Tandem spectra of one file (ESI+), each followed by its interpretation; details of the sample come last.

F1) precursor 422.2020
(179.0702 1000) (C10H11O3+), (151.0753 111) (C9H11O2+), (161.0596 105) (C10H9O2+), (197.0808 92) (C10H13O4+), (119.0493 88) (C8H7O+)
Result: Ion C18H32NO10+, likely [M+NH4]+ of C18H28O10; structure open. Estimated probability 0.97. RT = 2.0 min

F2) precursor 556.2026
(182.0812 1000) (C9H12NO3+), (165.0545 464) (C9H9O3+), (136.0755 298) (C8H10NO+), (159.0439 183) (C10H7O2+), (177.0546 102) (C10H9O3+), (195.0654 74) (C10H11O4+), (149.0589 41) (C9H9O2+), (197.0792 33), (526.4495 32)
Result: Ion C25H34NO13+, likely [M+H]+ of C25H33NO13; structure open. Estimated probability 0.92. RT = 2.3 min

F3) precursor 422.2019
(179.0702 1000) (C10H11O3+), (151.0752 138) (C9H11O2+), (161.0596 114) (C10H9O2+), (337.3362 107), (119.0494 97) (C8H7O+), (197.0814 96) (C10H13O4+), (160.2075 43), (368.1862 39), (211.7726 37), (408.8809 36), (138.0930 32)
Result: Ion C18H32NO10+, likely [M+NH4]+ of C18H28O10; structure open. Estimated probability 0.95. RT = 2.5 min

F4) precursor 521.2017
(131.0492 1000) (C9H7O+), (163.0753 540) (C10H11O2+), (161.0595 246) (C10H9O2+), (359.1671 65), (137.0605 55) (C8H9O2+), (133.0651 50) (C9H9O+), (103.0547 44) (C8H7+), (279.1012 36), (311.1307 32)
Result: Ion formula C26H33O11+; adduct and structure open. Estimated probability 1.00. RT = 3.9 min

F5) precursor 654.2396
(184.0968 1000) (C9H14NO3+), (163.0388 781) (C9H7O3+), (325.0916 290) (C15H17O8+), (330.1544 162) (C15H24NO7+), (250.1071 145) (C13H16NO4+), (166.0862 141) (C9H12NO2+), (312.1437 111) (C15H22NO6+), (226.1072 102) (C11H16NO4+), (190.0863 89) (C11H12NO2+), (208.0969 89) (C11H14NO3+), (85.0289 79) (C4H5O2+), (232.0967 56) (C13H14NO3+), (294.1330 51) (C15H20NO5+), (181.0495 48) (C9H9O4+)
Result: Ion formula C30H40NO15+; adduct and structure open. Class: Cinnamic acids and derivatives. Estimated probability 0.99. RT = 3.9 min

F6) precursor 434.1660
(177.0546 1000) (C10H9O3+), (195.0652 965) (C10H11O4+), (149.0598 312) (C9H9O2+), (167.0703 166) (C9H11O3+), (339.1068 162) (C16H19O8+), (237.0757 112) (C12H13O5+), (321.0965 111) (C16H17O7+), (159.0439 95) (C10H7O2+), (127.0389 46) (C6H7O3+), (85.0289 46) (C4H5O2+), (145.0500 35)
Result: Ion C18H28NO11+, likely [M+NH4]+ of C18H24O11; structure open. Estimated probability 0.99. RT = 3.9 min

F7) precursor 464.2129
(145.0496 1000) (C6H9O4+), (85.0289 855) (C4H5O2+), (127.0391 478) (C6H7O3+), (163.0600 317) (C6H11O5+), (97.0288 193) (C5H5O2+), (109.0286 88) (C6H5O2+), (337.3053 77), (337.3423 45), (337.2704 44), (91.0394 43) (C3H7O3+), (153.0543 42) (C8H9O3+), (105.0705 41) (C8H9+), (99.0443 38), (73.0291 34)
Result: Ion C20H34NO11+, likely [M+NH4]+ of C20H30O11; structure open. Class: Organooxygen compounds. Estimated probability 0.99. RT = 3.9 min.
Structure candidates for C20H30O11 [M+NH4]+, most likely first: OCC1OC(OCC2OC(OCCc3ccccc3)C(O)C(O)C2O)C(O)C(O)C1O (0.13) | Phenethyl sophoroside, OCC1OC(OC2C(OCCc3ccccc3)OC(CO)C(O)C2O)C(O)C(O)C1O (0.07) | not listed (0.80)

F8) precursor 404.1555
(127.0390 1000) (C6H7O3+), (85.0289 911) (C4H5O2+), (105.0186 851) (C3H5O4+), (145.0496 526) (C6H9O4+), (231.0498 324) (C9H11O7+), (121.0649 278) (C8H9O+), (109.0287 255) (C6H5O2+), (97.0288 223) (C5H5O2+), (159.0287 210) (C6H7O5+), (189.0391 171) (C7H9O6+), (87.0082 124) (C3H3O3+), (99.0445 113) (C5H7O2+), (69.0341 107) (C4H5O+), (205.0860 79)
Result: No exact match. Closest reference: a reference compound, Cc1cc(OC2OC(COC(=O)CC(=O)O)C(O)C(O)C2O)c(C(C)C)cc1O ([M+NH4]+ 432.1864), shifted by -28.0313 (-C2H4). Ion C17H26NO10+, neutral C17H22O10. The formula is firmer than the structure. RT = 3.9 min

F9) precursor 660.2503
(163.0388 1000) (C9H7O3+), (325.0912 306) (C15H17O8+), (85.0289 173) (C4H5O2+), (71.0497 133) (C4H7O+), (129.0546 116) (C6H9O3+), (181.0494 96) (C9H9O4+), (153.0549 87) (C8H9O3+), (317.1017 79) (C17H17O6+), (165.0547 65) (C9H9O3+), (127.0390 60) (C6H7O3+), (137.0598 54) (C8H9O2+), (145.0493 53) (C6H9O4+), (207.0655 52) (C11H11O4+), (283.0804 44) (C13H15O7+)
Result: Ion C29H42NO16+, likely [M+NH4]+ of C29H38O16; structure open. Estimated probability 0.98. RT = 3.9 min

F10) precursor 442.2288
(85.0289 1000) (C4H5O2+), (145.0495 875) (C6H9O4+), (127.0391 440) (C6H7O3+), (163.0600 323) (C6H11O5+), (97.0288 226) (C5H5O2+), (91.0394 84) (C3H7O3+), (71.0498 67) (C4H7O+), (83.0859 66) (C6H11+), (69.0338 54) (C4H5O+), (135.0798 49) (C9H11O+), (109.0288 45) (C6H5O2+), (227.1273 44) (C12H19O4+), (61.0291 43) (C2H5O2+), (134.8854 33)
Result: Ion C18H36NO11+, likely [M+NH4]+ of C18H32O11; structure open. Estimated probability 0.99. RT = 3.9 min

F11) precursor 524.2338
(121.1013 1000) (C9H13+), (167.1065 716) (C10H15O2+), (161.0444 366) (C6H9O5+), (97.0288 264) (C5H5O2+), (93.0704 260) (C7H9+), (139.1115 257) (C9H15O+), (149.0961 187) (C10H13O+), (125.0235 156) (C6H5O3+), (75.0447 97) (C3H7O2+), (163.0390 62) (C9H7O3+), (69.0342 57) (C4H5O+), (57.0343 52) (C3H5O+), (123.1169 52) (C9H15+), (81.0704 48) (C6H9+)
Result: Ion C22H38NO13+, likely [M+NH4]+ of C22H34O13; structure open. Estimated probability 0.95. RT = 4.0 min

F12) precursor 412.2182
(145.0494 1000) (C6H9O4+), (85.0289 796) (C4H5O2+), (73.0290 709) (C3H5O2+), (133.0495 625) (C5H9O4+), (97.0288 602) (C5H5O2+), (127.0390 481) (C6H7O3+), (115.0391 469) (C5H7O3+), (163.0600 301) (C6H11O5+), (241.0703 141), (69.0341 139) (C4H5O+), (259.0809 113), (61.0292 112) (C2H5O2+), (223.0603 90) (C11H11O5+), (91.0395 70) (C3H7O3+)
Result: Neutral formula C17H30O10 ([M+NH4]+); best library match 3-Hexenylvicianoside, SMILES CCC=CCCOC1OC(COC2OCC(O)C(O)C2O)C(O)C(O)C1O. No standard was run, so an isomer is possible. RT = 4.2 min

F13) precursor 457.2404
(457.2407 1000) (C21H38NaO9+ precursor), (203.0524 830) (C6H12NaO6+), (277.1771 820) (C15H26NaO3+), (207.1356 67) (C11H20NaO2+), (279.1931 36) (C15H28NaO3+), (295.1524 27)
Result: Ion C21H38NaO9+, likely [M+Na]+ of C21H38O9; structure open. Class: Prenol lipids. Estimated probability 0.99. RT = 4.2 min

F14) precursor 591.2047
(591.2045 1000) (C27H36NaO13+ precursor), (203.0526 223) (C6H12NaO6+), (232.0706 172) (C11H13NaO4+•), (201.0364 85) (C6H10NaO6+), (233.0784 50), (381.1255 48), (185.0421 20) (C6H10NaO5+), (96.0187 16), (429.1511 15), (113.0208 13) (C3H6NaO3+), (411.1418 13) (C21H24NaO7+), (95.0104 13), (367.7001 12), (215.7646 12)
Result: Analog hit: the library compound | COc1ccc(C(OC2OC(CO)C(O)C(O)C2O)C(CO)Oc2ccc(C=CCO)cc2OC)cc1O | [M+Na]+ | delta +30.0106 | +CH2O. Likely C27H36O13, observed as [M+Na]+. The link is tentative. RT = 4.3 min

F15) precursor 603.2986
(603.2983 1000) (C27H48NaO13+ precursor), (425.2505 368) (C21H38NaO7+), (423.2356 111) (C21H36NaO7+), (203.0526 24) (C6H12NaO6+), (441.2437 14)
Result: Ion C27H48NaO13+, likely [M+Na]+ of C27H48O13; structure open. Estimated probability 0.98. RT = 4.5 min.
Structure candidates for C27H48O13 [M+Na]+, most likely first: C=CC(C)(CCC=C(C)CCC(OC1OC(CO)C(O)C(O)C1O)C(C)(C)O)OC1OC(CO)C(O)C(O)C1O (in silico) (0.13) | C=CC(C)(CCC=C(C)CCC(O)C(C)(C)OC1OC(CO)C(O)C(O)C1O)OC1OC(CO)C(O)C(O)C1O (in silico) (0.05) | not listed (0.82)

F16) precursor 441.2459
(441.2454 1000) (C21H38NaO8+ precursor), (263.1979 160) (C15H28NaO2+), (201.0369 126) (C6H10NaO6+), (203.0524 83) (C6H12NaO6+), (261.1821 60) (C15H26NaO2+)
Result: Ion C21H38NaO8+, likely [M+Na]+ of C21H38O8; structure open. Estimated probability 0.99. RT = 4.9 min

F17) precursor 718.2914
(159.0440 1000) (C10H7O2+), (177.0545 744) (C10H9O3+), (195.0651 310) (C10H11O4+), (343.1537 208) (C20H23O5+), (167.1065 202) (C10H15O2+), (149.0597 192) (C9H9O2+), (121.1012 129) (C9H13+), (167.0701 100) (C9H11O3+), (149.0959 97) (C10H13O+), (325.1432 55) (C20H21O4+), (175.0390 54) (C10H7O3+), (327.1434 44) (C16H23O7+), (297.1478 41) (C19H21O3+), (121.0649 40)
Result: Ion C32H48NO17+, likely [M+NH4]+ of C32H44O17; structure open. Class: Prenol lipids. Estimated probability 0.93. RT = 4.9 min

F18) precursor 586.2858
(159.0440 1000) (C10H7O2+), (325.1432 319), (177.0546 314) (C10H9O3+), (149.0597 135) (C9H9O2+), (167.1066 94) (C10H15O2+), (121.1013 38), (149.0960 34), (161.0598 31)
Result: Ion C28H44NO12+, likely [M+NH4]+ of C28H40O12; structure open. Estimated probability 0.98. RT = 5.0 min

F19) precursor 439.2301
(439.2300 1000) (C21H36NaO8+ precursor), (203.0524 864) (C6H12NaO6+), (259.1667 227) (C15H24NaO2+), (261.1823 70) (C15H26NaO2+), (201.0369 56) (C6H10NaO6+)
Result: Ion C21H36NaO8+, likely [M+Na]+ of C21H36O8; structure open. Class: Prenol lipids. Estimated probability 1.00. RT = 5.0 min

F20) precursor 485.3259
(203.1429 1000) (C14H19O+), (485.3261 909) (C30H45O5+ precursor), (187.1479 834) (C14H19+), (201.1636 557) (C15H21+), (439.3211 522) (C29H43O3+), (421.3089 450) (C29H41O2+), (467.3151 397) (C30H43O4+), (403.2988 322) (C29H39O+), (449.3047 302) (C30H41O3+), (217.1585 290) (C15H21O+), (95.0859 284) (C7H11+), (205.1589 281) (C14H21O+), (175.1481 245) (C13H19+), (185.1324 238) (C14H17+)
Result: Ion formula C30H45O5+; adduct and structure open. Estimated probability 1.00. RT = 5.0 min

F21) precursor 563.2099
(563.2094 1000) (C26H36NaO12+ precursor), (217.0470 836) (C10H10NaO4+), (199.0364 756) (C10H8NaO3+), (379.0995 550) (C16H20NaO9+), (383.1462 387) (C20H24NaO6+), (401.1566 386) (C20H26NaO7+), (207.0990 380) (C10H16NaO3+), (185.0419 97) (C6H10NaO5+), (281.0991 94) (C12H18NaO6+), (120.9897 32), (189.0520 31), (203.0519 29)
Result: Ion C26H36NaO12+, likely [M+Na]+ of C26H36O12; structure open. Class: Prenol lipids. Estimated probability 0.99. RT = 5.1 min.
Structure candidates for C26H36O12 [M+Na]+, most likely first: C=CC1C(OC2OC(CO)C(O)C(O)C2O)OC=C2C(=O)OC(OC(=O)C(C)=CCCC(C)=CCO)CC21 (0.18) | CC(=CCO)CCC=C(C)C(=O)OCC1=CCC2(O)C(C=O)=COC(OC3OC(CO)C(O)C(O)C3O)C12 (in silico) (0.12) | Menthiafolin, C=CC1C(OC2OC(CO)C(O)C(O)C2O)OC=C2C(=O)OC(OC(=O)C(C)=CCCC(C)(O)C=C)CC21 (0.04) | not listed (0.66)

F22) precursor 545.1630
(381.1151 1000) (C16H22NaO9+), (203.0524 636) (C6H12NaO6+), (201.0521 438) (C10H10NaO3+), (363.1045 197) (C16H20NaO8+), (545.1625 106) (C25H30NaO12+ precursor), (219.0626 96) (C10H12NaO4+), (183.0416 51) (C10H8NaO2+)
Result: Ion C25H30NaO12+, likely [M+Na]+ of C25H30O12; structure open. Class: Prenol lipids. Estimated probability 0.97. RT = 5.1 min

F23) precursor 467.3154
(467.3151 1000) (C30H43O4+ precursor), (449.3045 625) (C30H41O3+), (421.3100 486) (C29H41O2+), (187.1481 421) (C14H19+), (403.2998 396) (C29H39O+), (201.1637 368) (C15H21+), (203.1430 364) (C14H19O+), (95.0860 234), (159.1168 216) (C12H15+), (175.1479 195) (C13H19+), (431.2948 194), (199.1479 194) (C15H19+), (119.0858 190) (C9H11+), (213.1632 182) (C16H21+)
Result: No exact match. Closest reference: Dysolenticin B, CC(C)=CC1C=C(C2CCC3(C)C4=CCC5C(C)(C)C(=O)CCC5(C)C4CCC23C)C(=O)O1 ([M+H]+ 451.3207), shifted by +15.9949 (+O). Likely C30H42O4, observed as [M+H]+. Treat the relationship as a lead only. RT = 5.1 min

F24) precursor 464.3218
(221.1899 1000) (C15H25O+), (203.1795 841) (C15H23+), (135.1168 713) (C10H15+), (119.0859 382) (C9H11+), (127.1122 334) (C8H15O+), (133.1013 282) (C10H13+), (288.0580 282), (81.0703 276) (C6H9+), (143.1068 235) (C8H15O2+), (109.1016 214) (C8H13+), (147.1167 199) (C11H15+), (123.1167 182) (C9H15+), (161.1328 143) (C12H17+), (107.0855 134) (C8H11+)
Result: Ion C23H46NO8+, likely [M+NH4]+ of C23H42O8; structure open. Estimated probability 0.96. RT = 5.2 min

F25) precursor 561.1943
(205.0834 1000) (C10H14NaO3+), (561.1940 994) (C26H34NaO12+ precursor), (217.0470 577) (C10H10NaO4+), (379.0998 500) (C16H20NaO9+), (199.0364 449) (C10H8NaO3+), (381.1299 407) (C20H22NaO6+), (399.1410 312) (C20H24NaO7+), (367.1346 49), (185.0423 49) (C6H10NaO5+), (353.1350 40), (281.0997 36)
Result: Ion C26H34NaO12+, likely [M+Na]+ of C26H34O12; structure open. Class: Prenol lipids. Estimated probability 0.96. RT = 5.2 min.
Structure candidates for C26H34O12 [M+Na]+, most likely first: C=CC1C(OC2OC(CO)C(O)C(O)C2O)OC=C2C(=O)OC(OC(=O)C(C)=CCCC(C)=CC=O)CC21 (in silico) (0.05) | C=CC1C(OC2OC(CO)C(O)C(O)C2O)OC=C(C(=O)OC2CC3C(=C)C(=O)OCC3C2C)C1CC=O (in silico) (0.04) | CC(=CC=O)CCC=C(C)C(=O)OCC1=CCC2(O)C(C=O)=COC(OC3OC(CO)C(O)C(O)C3O)C12 (in silico) (0.03) | not listed (0.88)

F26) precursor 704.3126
(181.0858 1000) (C10H13O3+), (163.0752 330) (C10H11O2+), (153.0909 173) (C9H13O2+), (135.0804 115) (C9H11O+), (167.1066 82) (C10H15O2+), (121.1013 71) (C9H13+), (93.0703 44) (C7H9+), (161.0444 42) (C6H9O5+), (109.0652 38)
Result: Ion C32H50NO16+, likely [M+NH4]+ of C32H46O16; structure open. Estimated probability 0.99. RT = 5.2 min

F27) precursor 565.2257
(565.2249 1000) (C26H38NaO12+ precursor), (217.0470 700) (C10H10NaO4+), (199.0365 696) (C10H8NaO3+), (379.0995 453) (C16H20NaO9+), (381.1152 441) (C16H22NaO9+), (385.1619 351) (C20H26NaO6+), (403.1723 285) (C20H28NaO7+), (209.1147 279) (C10H18NaO3+), (203.0524 220) (C6H12NaO6+), (201.0522 117) (C10H10NaO3+), (185.0417 85) (C6H10NaO5+), (281.0995 70) (C12H18NaO6+), (363.1054 57) (C16H20NaO8+), (189.0520 41) (C9H10NaO3+)
Result: Ion C26H38NaO12+, likely [M+Na]+ of C26H38O12; structure open. Class: Prenol lipids. Estimated probability 0.99. RT = 5.3 min.
Structure candidates for C26H38O12 [M+Na]+, most likely first: CC(=CCCC(C)CCO)C(=O)OCC1=CCC2C(C(=O)O)=COC(OC3OC(CO)C(O)C(O)C3O)C12 (0.08) | CC(=CCCC(C)CCO)C(=O)OCC1=CCC2(O)C(C=O)=COC(OC3OC(CO)C(O)C(O)C3O)C12 (in silico) (0.05) | C=CC1C(OC2OC(CO)C(O)C(O)C2O)OC=C2C(=O)OC(OC(=O)C(C)=CCCC(C)CCO)CC21 (0.05) | not listed (0.82)

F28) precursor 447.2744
(285.2211 1000) (C20H29O+), (447.2739 620) (C26H39O6+ precursor), (267.2105 429) (C20H27+), (85.0289 359) (C4H5O2+), (145.0495 237) (C6H9O4+), (127.0390 198) (C6H7O3+), (269.2262 196) (C20H29+), (255.2104 151) (C19H27+), (97.0288 112) (C5H5O2+), (211.1479 86) (C16H19+), (199.1481 82) (C15H19+), (69.0342 67) (C4H5O+), (159.1168 47) (C12H15+), (271.0601 47)
Result: Ion formula C26H39O6+; adduct and structure open. Estimated probability 1.00. RT = 5.4 min

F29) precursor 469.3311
(469.3311 1000) (C30H45O4+ precursor), (235.1687 611) (C15H23O2+), (451.3203 558) (C30H43O3+), (423.3256 553) (C29H43O2+), (189.1638 544) (C14H21+), (405.3150 513) (C29H41O+), (217.1592 469) (C15H21O+), (187.1479 441) (C14H19+), (201.1637 325) (C15H21+), (177.1639 318) (C13H21+), (433.3095 318) (C30H41O2+), (199.1479 275) (C15H19+), (203.1792 260) (C15H23+), (159.1169 245) (C12H15+)
Result: Ion formula C30H45O4+; adduct and structure open. Estimated probability 1.00. RT = 5.4 min

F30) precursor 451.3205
(451.3203 1000) (C30H43O3+ precursor), (405.3148 578) (C29H41O+), (433.3090 362) (C30H41O2+), (201.1637 209) (C15H21+), (199.1482 176) (C15H19+), (175.1480 174) (C13H19+), (187.1482 170) (C14H19+), (189.1641 156) (C14H21+), (159.1166 146) (C12H15+), (387.3051 143) (C29H39+), (177.1631 127) (C13H21+), (217.1585 125) (C15H21O+), (119.0856 124) (C9H11+), (213.1636 121) (C16H21+)
Result: Tentative: Dysolenticin B (C30H42O3, [M+H]+), CC(C)=CC1C=C(C2CCC3(C)C4=CCC5C(C)(C)C(=O)CCC5(C)C4CCC23C)C(=O)O1, or a close isomer. Belongs to Prenol lipids. Possibly an in-source product of F29. RT = 5.4 min

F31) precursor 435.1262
(435.1259 1000) (C19H24NaO10+ precursor), (391.1360 665) (C18H24NaO8+), (349.1254 121) (C16H22NaO7+), (271.0422 63) (C9H12NaO8+), (227.0525 42) (C8H12NaO6+), (373.1260 29) (C18H22NaO7+)
Result: Ion C19H24NaO10+, likely [M+Na]+ of C19H24O10; structure open. Estimated probability 0.98. RT = 5.5 min.
Structure candidates for C19H24O10 [M+Na]+, most likely first: C=CCc1ccc(OC2OC(COC(=O)CC(=O)O)C(O)C(O)C2O)c(OC)c1 (0.45) | not listed (0.55)

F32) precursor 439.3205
(203.1430 1000) (C14H19O+), (393.3149 935) (C28H41O+), (177.1637 563) (C13H21+), (439.3202 511) (C29H43O3+ precursor), (203.1792 433) (C15H23+), (187.1481 202) (C14H19+), (217.1588 171) (C15H21O+), (161.0962 151) (C11H13O+), (185.1323 139) (C14H17+), (189.1275 129) (C13H17O+), (215.1428 107) (C15H19O+), (95.0860 105) (C7H11+), (189.1636 102) (C14H21+), (201.1273 92) (C14H17O+)
Result: Ion formula C29H43O3+; adduct and structure open. Estimated probability 1.00. RT = 5.5 min

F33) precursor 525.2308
(525.2300 1000) (C24H38NaO11+ precursor), (287.0370 701) (C9H12NaO9+), (481.2410 377) (C23H38NaO9+), (507.2210 188) (C24H36NaO10+), (285.0216 154) (C9H10NaO9+), (489.2089 132), (277.1777 130) (C15H26NaO3+), (439.2285 120) (C21H36NaO8+), (463.2305 120) (C23H36NaO8+), (261.1816 118) (C15H26NaO2+), (263.1986 75) (C15H28NaO2+), (347.2558 63) (C20H36NaO3+), (289.0532 63) (C9H14NaO9+), (437.1777 46) (C20H30NaO9+)
Result: Ion C24H38NaO11+, likely [M+Na]+ of C24H38O11; structure open. Estimated probability 0.92. RT = 5.5 min

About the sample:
Organism: Rotheca myricoides
Instrument: Orbitrap Fusion
Material: leaf
Setting: botanical garden, adult live plants
Title: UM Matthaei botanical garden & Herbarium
Keywords: Plant peptides
MassIVE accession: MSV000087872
